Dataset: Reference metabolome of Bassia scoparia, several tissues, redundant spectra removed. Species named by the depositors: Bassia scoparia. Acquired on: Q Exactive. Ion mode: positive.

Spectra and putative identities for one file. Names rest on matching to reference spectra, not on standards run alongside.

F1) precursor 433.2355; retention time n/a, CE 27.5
57.0344:13 "C3H5O+"; 67.0551:50 "C5H7+"; 79.0550:30 "C6H7+"; 81.0706:58 "C6H9+"; 91.0548:14 "C7H7+"; 93.0705:40 "C7H9+"; 95.0862:43 "C7H11+"; 98.9848:76 "H4O4P+"; 105.0703:14 "C8H9+"; 107.0860:25 "C8H11+"; 109.1016:23 "C8H13+"; 121.1015:21 "C9H13+"; 135.1171:16 "C10H15+"; 149.1325:12 "C11H17+"; 173.0210:12 "C3H10O6P+"; 243.2114:17 "C18H27+"; 261.2218:48 "C18H29O+"; 335.2583:100 "C21H35O3+"
What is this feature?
Ion C21H38O7P+, likely [M+H]+ of C21H37O7P; structure open. Likely class: Glycerophospholipids.

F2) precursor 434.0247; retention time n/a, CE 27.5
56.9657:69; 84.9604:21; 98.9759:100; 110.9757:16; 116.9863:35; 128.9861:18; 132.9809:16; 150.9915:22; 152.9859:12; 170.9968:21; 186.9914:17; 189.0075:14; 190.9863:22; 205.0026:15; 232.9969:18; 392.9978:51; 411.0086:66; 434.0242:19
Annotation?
Unassigned.

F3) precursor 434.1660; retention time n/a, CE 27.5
69.0343:47 "C4H5O+"; 70.0660:47; 72.0815:19; 81.0342:26 "C5H5O+"; 85.0291:100 "C4H5O2+"; 86.0971:30; 87.0083:38 "C3H3O3+"; 91.0548:22 "C7H7+"; 97.0289:41 "C5H5O2+"; 105.0187:44 "C3H5O4+"; 109.0288:31 "C6H5O2+"; 127.0392:66 "C6H7O3+"; 145.0497:31 "C6H9O4+"; 151.0754:75 "C9H11O2+"; 165.0912:19 "C10H13O2+"; 193.0860:39 "C11H13O3+"; 209.1535:20 "C13H21O2+"; 277.1071:35 "C15H17O5+"
Best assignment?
The ion is C18H28NO11+.

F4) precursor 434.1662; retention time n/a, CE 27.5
69.0344:34 "C4H5O+"; 70.0660:16; 81.0342:29 "C5H5O+"; 85.0291:100 "C4H5O2+"; 87.0084:37 "C3H3O3+"; 91.0549:17 "C7H7+"; 97.0290:29 "C5H5O2+"; 105.0187:34 "C3H5O4+"; 109.0289:24 "C6H5O2+"; 119.0494:16 "C8H7O+"; 127.0393:54 "C6H7O3+"; 145.0497:22 "C6H9O4+"; 151.0755:64 "C9H11O2+"; 165.0912:17 "C10H13O2+"; 193.0862:40 "C11H13O3+"; 235.0968:17 "C13H15O4+"; 259.0967:29 "C15H15O4+"; 277.1072:47 "C15H17O5+"
What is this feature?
Ion C18H28NO11+, likely [M+NH4]+ of C18H24O11; structure open.
Structure candidates for C18H24O11 [M+NH4]+, most likely first: COc1cc(CCOC2OC(COC(=O)CC(=O)O)C(O)C(O)C2O)ccc1O (in silico) 0.09 | COc1ccc(CCOC2OC(COC(=O)CC(=O)O)C(O)C(O)C2O)cc1O (in silico) 0.03 | not listed 0.88

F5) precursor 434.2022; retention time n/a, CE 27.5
70.0660:41; 72.0816:14; 84.0814:17; 85.0291:22 "C4H5O2+"; 86.0972:27; 103.0547:33 "C8H7+"; 104.0534:11; 123.0443:16 "C7H7O2+"; 131.0493:100 "C9H7O+"; 137.0600:22 "C8H9O2+"; 138.0677:14 "C8H10O2+•"; 151.0755:19 "C9H11O2+"; 163.0754:63 "C10H11O2+"; 166.0624:19 "C9H10O3+•"; 181.0860:28 "C10H13O3+"; 237.1122:14 "C13H17O4+"; 255.1230:56 "C13H19O5+"; 272.0893:29 "C12H16O7+•"
Annotation?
The ion is C19H32NO10+.

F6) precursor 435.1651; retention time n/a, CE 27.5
65.0394:7 "C5H5+"; 79.0551:6 "C6H7+"; 107.0496:15 "C7H7O+"; 145.0648:6 "C10H9O+"; 167.0705:47 "C9H11O3+"; 172.0523:5; 173.0599:5 "C11H9O2+"; 181.0496:100 "C9H9O4+"; 187.0755:9 "C12H11O2+"; 201.0548:7 "C12H9O3+"; 218.0571:6; 219.1010:7; 233.0809:48 "C13H13O4+"; 251.0919:6 "C13H15O5+"; 263.0919:12 "C14H15O5+"; 387.1439:11 "C21H23O7+"; 399.1436:6 "C22H23O7+"; 417.1546:29 "C22H25O8+"
What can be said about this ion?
Ion C22H27O9+, likely [M+H]+ of C22H26O9; structure open. Likely class: Furanoid lignans.
Structure candidates for C22H26O9 [M+H]+, most likely first: Ciwujiatone, COc1cc(C(=O)C2COC(c3cc(OC)c(O)c(OC)c3)C2CO)cc(OC)c1O 0.45 | not listed 0.55

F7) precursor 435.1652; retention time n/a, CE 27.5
65.0394:7 "C5H5+"; 79.0550:7 "C6H7+"; 107.0496:18 "C7H7O+"; 145.0648:9 "C10H9O+"; 167.0704:46 "C9H11O3+"; 172.0522:7; 173.0597:5 "C11H9O2+"; 181.0495:100 "C9H9O4+"; 187.0755:8 "C12H11O2+"; 201.0548:7 "C12H9O3+"; 218.0569:5; 221.0807:7 "C12H13O4+"; 233.0808:46 "C13H13O4+"; 251.0912:5 "C13H15O5+"; 263.0919:13 "C14H15O5+"; 387.1442:10 "C21H23O7+"; 399.1440:8 "C22H23O7+"; 417.1544:27 "C22H25O8+"
Annotation?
Ion C22H27O9+, likely [M+H]+ of C22H26O9; structure open. Likely class: Furanoid lignans.
Structure candidates for C22H26O9 [M+H]+, most likely first: Ciwujiatone, COc1cc(C(=O)C2COC(c3cc(OC)c(O)c(OC)c3)C2CO)cc(OC)c1O 0.45 | not listed 0.55

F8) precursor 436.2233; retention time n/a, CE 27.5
72.0816:6 "C4H10N+"; 107.0496:3 "C7H7O+"; 113.0714:4 "C5H9N2O+"; 143.0495:4 "C10H7O+"; 155.1180:13 "C8H15N2O+"; 171.0440:6 "C11H7O2+"; 172.1447:7 "C8H18N3O+"; 191.0856:4 "C15H11+"; 219.0807:11 "C16H11O+"; 226.0864:8 "C14H12NO2+"; 235.0756:6 "C16H11O2+"; 237.0913:8 "C16H13O2+"; 247.0756:12 "C17H11O2+"; 263.0706:9 "C17H11O3+"; 265.0861:24 "C17H13O3+"; 291.0648:7; 348.1229:10 "C21H18NO4+"; 436.2234:100 "C25H30N3O4+ precursor"
What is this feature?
Ion C25H30N3O4+, likely [M+H]+ of C25H29N3O4; structure open.

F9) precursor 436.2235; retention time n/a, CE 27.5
72.0816:4 "C4H10N+"; 98.0607:5 "C5H8NO+"; 113.0714:4 "C5H9N2O+"; 155.1180:12 "C8H15N2O+"; 171.0441:5 "C11H7O2+"; 172.1446:4 "C8H18N3O+"; 191.0855:3 "C15H11+"; 198.1240:4 "C9H16N3O2+"; 219.0806:9 "C16H11O+"; 235.0755:5 "C16H11O2+"; 237.0913:8 "C16H13O2+"; 247.0753:11 "C17H11O2+"; 263.0708:5 "C17H11O3+"; 265.0861:24 "C17H13O3+"; 291.0652:7 "C18H11O4+"; 322.1440:14 "C20H20NO3+"; 348.1234:8 "C21H18NO4+"; 436.2234:100 "C25H30N3O4+ precursor"
What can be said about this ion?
Ion C25H30N3O4+, likely [M+H]+ of C25H29N3O4; structure open.

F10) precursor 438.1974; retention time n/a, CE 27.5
70.0660:12; 72.0816:7; 84.0451:6; 84.0815:7; 85.0292:14 "C4H5O2+"; 86.0971:9; 97.0290:5 "C5H5O2+"; 137.0598:5 "C8H9O2+"; 148.0519:6; 154.0627:5; 164.0706:6 "C9H10NO2+"; 167.0703:13 "C9H11O3+"; 177.0549:13 "C10H9O3+"; 181.0860:92 "C10H13O3+"; 192.0783:50 "C11H12O3+•"; 195.1017:5 "C11H15O3+"; 223.0966:40 "C12H15O4+"; 241.1072:100 "C12H17O5+"
Best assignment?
Ion C18H32NO11+, likely [M+NH4]+ of C18H28O11; structure open.

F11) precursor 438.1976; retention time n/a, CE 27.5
69.0344:8 "C4H5O+"; 70.0659:24; 72.0817:12; 84.0449:9; 84.0814:13; 85.0291:15 "C4H5O2+"; 86.0970:12; 93.0704:14 "C7H9+"; 95.0862:19 "C7H11+"; 120.0813:12; 137.0962:29 "C9H13O+"; 164.0709:13 "C9H10NO2+"; 167.0706:14 "C9H11O3+"; 177.0549:13 "C10H9O3+"; 181.0861:87 "C10H13O3+"; 192.0784:49 "C11H12O3+•"; 223.0966:43 "C12H15O4+"; 241.1073:100 "C12H17O5+"
Best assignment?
The ion is C18H32NO11+.

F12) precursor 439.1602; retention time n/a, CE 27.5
53.0395:7 "C4H5+"; 70.0660:13; 86.0971:7; 95.0497:59 "C6H7O+"; 123.0443:70 "C7H7O2+"; 137.0598:4 "C8H9O2+"; 140.0468:18 "C7H8O3+•"; 151.0392:33 "C8H7O3+"; 155.0704:38 "C8H11O3+"; 167.0704:17 "C9H11O3+"; 177.0548:6 "C10H9O3+"; 178.0625:4; 183.0654:100 "C9H11O4+"; 195.0651:7 "C10H11O4+"; 225.0759:14 "C11H13O5+"
What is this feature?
Level 4: C21H26O10 | [M+H]+.

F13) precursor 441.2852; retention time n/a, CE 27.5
55.0552:43 "C4H7+"; 67.0551:69 "C5H7+"; 69.0707:56 "C5H9+"; 79.0550:29 "C6H7+"; 81.0706:100 "C6H9+"; 83.0863:40 "C6H11+"; 91.0549:19 "C7H7+"; 93.0705:32 "C7H9+"; 95.0862:78 "C7H11+"; 97.1017:27 "C7H13+"; 107.0861:28 "C8H11+"; 109.1016:42 "C8H13+"; 121.1016:27 "C9H13+"; 123.1171:19 "C9H15+"; 135.1170:21 "C10H15+"; 263.2371:35 "C18H31O+"; 349.2374:38 "C21H33O4+"; 441.2848:59 "C24H41O7+ precursor"
Which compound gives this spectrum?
The ion is C24H41O7+.

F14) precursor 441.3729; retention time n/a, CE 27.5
69.0708:4 "C5H9+"; 81.0706:7 "C6H9+"; 93.0705:4 "C7H9+"; 95.0861:11 "C7H11+"; 105.0704:3 "C8H9+"; 107.0860:8 "C8H11+"; 109.1016:7 "C8H13+"; 119.0859:5 "C9H11+"; 121.1016:7 "C9H13+"; 123.1171:4 "C9H15+"; 133.1014:4 "C10H13+"; 135.1169:8 "C10H15+"; 137.1326:3 "C10H17+"; 149.0963:11 "C10H13O+"; 189.1643:4 "C14H21+"; 233.1902:4 "C16H25O+"; 287.2369:7 "C20H31O+"; 441.3729:100 "C30H49O2+ precursor"
Best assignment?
11-oxo-alpha-amyrin, C30H48O2, [M+H]+, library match (level 2). SMILES CC1CCC2(C)CCC3(C)C(=CC(=O)C4C5(C)CCC(O)C(C)(C)C5CCC43C)C2C1C. Class: Lipids and lipid-like molecules / Prenol lipids.

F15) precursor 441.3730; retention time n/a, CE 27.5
67.0551:29 "C5H7+"; 69.0708:35 "C5H9+"; 81.0706:51 "C6H9+"; 93.0705:29 "C7H9+"; 95.0862:100 "C7H11+"; 107.0860:52 "C8H11+"; 109.1016:69 "C8H13+"; 119.0859:41 "C9H11+"; 121.1015:42 "C9H13+"; 123.1171:32 "C9H15+"; 133.1013:31 "C10H13+"; 135.1170:31 "C10H15+"; 149.1330:22 "C11H17+"; 191.1796:23 "C14H23+"; 205.1949:22 "C15H25+"; 405.3523:65 "C30H45+"; 423.3631:50 "C30H47O+"; 441.3754:79 "C30H49O2+ precursor"
What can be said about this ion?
The ion is C30H49O2+. Likely class: Prenol lipids.
Structure candidates for C30H48O2 [M+H]+, most likely first: allobetulone, CC1(C)CCC23CCC4(C)C(CCC5C6(C)CCC(=O)C(C)(C)C6CCC54C)C2C1OC3 0.08 | Betulinaldehyde, C=C(C)C1CCC2(C=O)CCC3(C)C(CCC4C5(C)CCC(O)C(C)(C)C5CCC43C)C12 0.04 | CC1(C)CCC23CCC4(C)C(CCC5C6(C)C(=O)CCC(C)(C)C6CCC54C)C2C1OC3 0.04 | C=C(C=O)C1CCC2(C)CCC3(C)C(CCC4C5(C)CCC(O)C(C)(C)C5CCC43C)C12 0.03 | not listed 0.81

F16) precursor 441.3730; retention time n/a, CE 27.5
81.0706:52 "C6H9+"; 93.0704:52 "C7H9+"; 95.0861:100 "C7H11+"; 105.0704:44 "C8H9+"; 107.0860:69 "C8H11+"; 109.1016:55 "C8H13+"; 119.0858:60 "C9H11+"; 121.1015:58 "C9H13+"; 133.1013:43 "C10H13+"; 135.1168:54 "C10H15+"; 147.1170:32 "C11H15+"; 149.1328:29 "C11H17+"; 161.1325:38 "C12H17+"; 163.1482:32 "C12H19+"; 191.1796:61 "C14H23+"; 233.1897:29 "C16H25O+"; 423.3633:80 "C30H47O+"; 441.3760:98 "C30H49O2+ precursor"
Best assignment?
Ion C30H49O2+, likely [M+H]+ of C30H48O2; structure open. Likely class: Prenol lipids.
Structure candidates, most likely first: Soyaspongenol C, CC1(C)C=CC2(C)CCC3(C)C(=CCC4C5(C)CCC(O)C(C)(CO)C5CCC43C)C2C1 as [M+H]+ 0.28 | soyasapogenol B, CC1(C)CC(O)C2(C)CCC3(C)C(=CCC4C5(C)CCC(O)C(C)(CO)C5CCC43C)C2C1 as [M+H-H2O]+ 0.08 | CC1C(=O)CCC2C1(C)CCC1C2(C)CCC2(C)C3CC(C)(CO)CCC3(CO)CCC12C as [M+H-H2O]+ 0.03 | not listed 0.61

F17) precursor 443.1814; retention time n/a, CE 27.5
55.0552:13 "C4H7+"; 70.0660:16 "C4H8N+"; 72.0816:100 "C4H10N+"; 89.1080:9 "C4H13N2+"; 98.0606:43 "C5H8NO+"; 115.0870:44 "C5H11N2O+"; 160.0519:10 "C10H8O2+•"; 175.0754:18 "C11H11O2+"; 201.0542:29 "C12H9O3+"; 223.0754:17 "C15H11O2+"; 249.0548:9 "C16H9O3+"; 251.0710:9 "C16H11O3+"; 265.0858:9 "C17H13O3+"; 283.0957:14; 309.0756:42 "C18H13O5+"; 408.1440:34 "C23H22NO6+"; 425.1709:52 "C23H25N2O6+"; 443.1854:27 "C23H27N2O7+ precursor"
Best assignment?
Ion C23H27N2O7+, likely [M+H]+ of C23H26N2O7; structure open.

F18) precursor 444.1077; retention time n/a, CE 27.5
70.0659:37 "C4H8N+"; 72.0816:11 "C4H10N+"; 84.0451:22 "C4H6NO+"; 84.0814:8 "C5H10N+"; 86.0972:11 "C5H12N+"; 145.0284:20 "C9H5O2+"; 166.0326:9 "C8H8NOS+"; 166.0501:19 "C8H8NO3+"; 177.0548:47 "C10H9O3+"; 178.0495:9 "C9H8NO3+"; 180.0116:19 "C8H6NO2S+"; 194.0272:13 "C9H8NO2S+"; 196.0430:9 "C9H10NO2S+"; 197.0142:18 "C8H7NO3S+•"; 212.0377:100 "C9H10NO3S+"; 297.0540:38 "C12H13N2O5S+"; 315.0648:9 "C12H15N2O6S+"; 369.0757:11 "C15H17N2O7S+"
What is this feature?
Ion C17H22N3O9S+, likely [M+H]+ of C17H21N3O9S; structure open.

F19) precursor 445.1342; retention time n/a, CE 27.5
89.0391:6 "C7H5+"; 117.0338:17 "C8H5O+"; 145.0286:45 "C9H5O2+"; 149.0599:10 "C9H9O2+"; 177.0547:100 "C10H9O3+"
What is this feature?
Ion C19H25O12+, likely [M+H]+ of C19H24O12; structure open. Likely class: Organooxygen compounds.

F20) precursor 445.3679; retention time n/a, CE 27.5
55.0551:9 "C4H7+"; 67.0552:6 "C5H7+"; 69.0707:19 "C5H9+"; 81.0705:9 "C6H9+"; 83.0863:9 "C6H11+"; 95.0862:6 "C7H11+"; 109.1017:8 "C8H13+"; 119.0858:5 "C9H11+"; 137.0964:9 "C9H13O+"; 149.0964:9 "C10H13O+"; 163.1119:10; 165.0913:100 "C10H13O2+"; 177.0908:6; 191.1070:5; 203.1072:6; 205.1225:7; 427.3588:9; 445.3714:12 "C29H49O3+ precursor"
Annotation?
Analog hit: alpha-TOCHOPHERYL ACETATE | CC(=O)Oc1c(C)c(C)c2c(c1C)CCC(C)(CCCC(C)CCCC(C)CCCC(C)C)O2 | [M+H]+ | delta -28.0313 | -C2H4. That gives C29H48O3 ([M+H]+). The link is tentative.

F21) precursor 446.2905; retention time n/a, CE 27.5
67.0551:9 "C5H7+"; 79.0550:7 "C6H7+"; 81.0706:7 "C6H9+"; 91.0549:6 "C7H7+"; 93.0705:5 "C7H9+"; 95.0862:5 "C7H11+"; 123.0443:6 "C7H7O2+"; 129.0702:4 "C10H9+"; 131.0493:6 "C9H7O+"; 137.0599:15 "C8H9O2+"; 147.0441:5 "C9H7O2+"; 149.0599:14 "C9H9O2+"; 161.0601:4 "C10H9O2+"; 164.0707:8 "C9H10NO2+"; 173.0600:7 "C11H9O2+"; 175.0756:9 "C11H11O2+"; 428.2804:8 "C26H38NO4+"; 446.2905:100 "C26H40NO5+ precursor"
Which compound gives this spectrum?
Best ion formula, uncertain: C26H40NO5+.

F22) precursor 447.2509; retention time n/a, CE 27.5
55.0552:13 "C4H7+"; 57.0344:12 "C3H5O+"; 67.0551:38 "C5H7+"; 69.0707:11 "C5H9+"; 79.0551:20 "C6H7+"; 81.0706:39 "C6H9+"; 91.0549:9 "C7H7+"; 93.0705:25 "C7H9+"; 95.0861:33 "C7H11+"; 107.0862:16 "C8H11+"; 109.1016:15 "C8H13+"; 113.0003:62 "CH6O4P+"; 121.1017:12 "C9H13+"; 169.0262:20 "C4H10O5P+"; 187.0369:9 "C4H12O6P+"; 261.2214:14 "C18H29O+"; 335.2583:100 "C21H35O3+"; 447.2493:10 "C22H40O7P+ precursor"
What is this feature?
Ion C22H40O7P+, likely [M+H]+ of C22H39O7P; structure open. Likely class: Glycerophospholipids.
Structure candidates for C22H39O7P [M+H]+, most likely first: CCC=CCC=CCC=CCCCCCCCC(=O)OCC(O)COP(=O)(O)OC (in silico) 0.11 | CCC=CCC=CCC=CCCCCCCCC(=O)OC(CO)COP(=O)(O)OC (in silico) 0.04 | not listed 0.85

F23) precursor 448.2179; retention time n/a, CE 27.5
93.0704:29 "C7H9+"; 105.0704:32 "C8H9+"; 107.0860:20 "C8H11+"; 121.0651:23 "C8H9O+"; 125.0600:29 "C7H9O2+"; 137.0598:21 "C8H9O2+"; 143.0703:22 "C7H11O3+"; 145.1013:54 "C11H13+"; 159.1170:25 "C12H15+"; 163.1118:78 "C11H15O+"; 173.0963:41 "C12H13O+"; 187.1116:31 "C13H15O+"; 191.1069:24 "C12H15O2+"; 205.1224:24 "C13H17O2+"; 215.1069:47 "C14H15O2+"; 233.1173:100 "C14H17O3+"; 251.1279:87 "C14H19O4+"; 269.1379:22
What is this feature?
The ion is C20H34NO10+.

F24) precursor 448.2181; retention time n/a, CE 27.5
70.0659:27; 83.0498:30 "C5H7O+"; 93.0704:31 "C7H9+"; 97.0654:37 "C6H9O+"; 105.0704:39 "C8H9+"; 121.0652:31 "C8H9O+"; 125.0599:59 "C7H9O2+"; 143.0707:46 "C7H11O3+"; 145.1013:73 "C11H13+"; 159.1169:34 "C12H15+"; 163.1121:67 "C11H15O+"; 173.0964:50 "C12H13O+"; 187.1120:53 "C13H15O+"; 205.1226:60 "C13H17O2+"; 215.1070:84 "C14H15O2+"; 233.1174:100 "C14H17O3+"; 251.1284:77 "C14H19O4+"; 269.1384:52 "C14H21O5+"
Which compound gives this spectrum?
The ion is C20H34NO10+.

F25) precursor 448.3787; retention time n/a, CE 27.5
57.0708:5 "C4H9+"; 91.0548:15 "C7H7+"; 119.0495:9 "C8H7O+"; 137.0598:100 "C8H9O2+"; 154.0863:42 "C8H12NO2+"; 448.3790:17 "C28H50NO3+ precursor"
What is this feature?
Ion C28H50NO3+, likely [M+H]+ of C28H49NO3; structure open. Likely class: Phenols.
Structure candidates for C28H49NO3 [M+H]+, most likely first: N-[2-(3,4-dihydroxyphenyl)ethyl]icosanamide, CCCCCCCCCCCCCCCCCCCC(=O)NCCc1ccc(O)c(O)c1 (in silico) 0.22 | not listed 0.78

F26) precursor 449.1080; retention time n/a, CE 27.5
61.0293:7 "C2H5O2+"; 70.0660:7; 84.0814:5; 85.0291:7 "C4H5O2+"; 86.0971:6; 97.0289:4 "C5H5O2+"; 153.0182:5 "C7H5O4+"; 287.0551:100 "C15H11O6+"; 287.1246:30
Which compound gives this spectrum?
The ion is C21H21O11+. Likely class: Flavonoids.

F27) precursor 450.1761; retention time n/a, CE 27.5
69.0343:7 "C4H5O+"; 70.0660:11 "C4H8N+"; 85.0291:12 "C4H5O2+"; 86.0972:8 "C5H12N+"; 97.0288:7 "C5H5O2+"; 115.0546:4 "C9H7+"; 123.0443:36 "C7H7O2+"; 137.0597:6 "C8H9O2+"; 143.0492:12 "C10H7O+"; 161.0600:24 "C10H9O2+"; 164.0708:100 "C9H10NO2+"; 177.0544:5 "C10H9O3+"; 271.0963:13 "C16H15O4+"; 288.1221:21; 450.1772:85 "C22H28NO9+ precursor"
Identity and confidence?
Ion C22H28NO9+, likely [M+H]+ of C22H27NO9; structure open.
Structure candidates for C22H27NO9 [M+H]+, most likely first: OCC1OC(Oc2cc(CC3NCCc4cc(O)c(O)cc43)ccc2O)C(O)C(O)C1O (in silico) 0.13 | OCC1OC(Oc2ccc(CC3NCCc4cc(O)c(O)cc43)cc2O)C(O)C(O)C1O (in silico) 0.04 | not listed 0.83

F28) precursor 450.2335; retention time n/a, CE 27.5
69.0344:33 "C4H5O+"; 69.0708:16 "C5H9+"; 81.0342:35 "C5H5O+"; 85.0291:94 "C4H5O2+"; 87.0084:38 "C3H3O3+"; 93.0705:43 "C7H9+"; 95.0862:16 "C7H11+"; 97.0290:59 "C5H5O2+"; 99.0447:17 "C5H7O2+"; 105.0186:34 "C3H5O4+"; 107.0861:42 "C8H11+"; 109.0289:26 "C6H5O2+"; 121.1015:24 "C9H13+"; 127.0393:68 "C6H7O3+"; 145.0498:41 "C6H9O4+"; 149.1327:100 "C11H17+"; 159.0292:20 "C6H7O5+"; 167.1433:20 "C11H19O+"
What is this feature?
Ion C20H36NO10+, likely [M+NH4]+ of C20H32O10; structure open.

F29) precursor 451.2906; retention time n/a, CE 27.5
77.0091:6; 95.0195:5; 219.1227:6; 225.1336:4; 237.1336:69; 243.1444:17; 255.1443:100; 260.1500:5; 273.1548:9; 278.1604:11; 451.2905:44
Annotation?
Unknown.
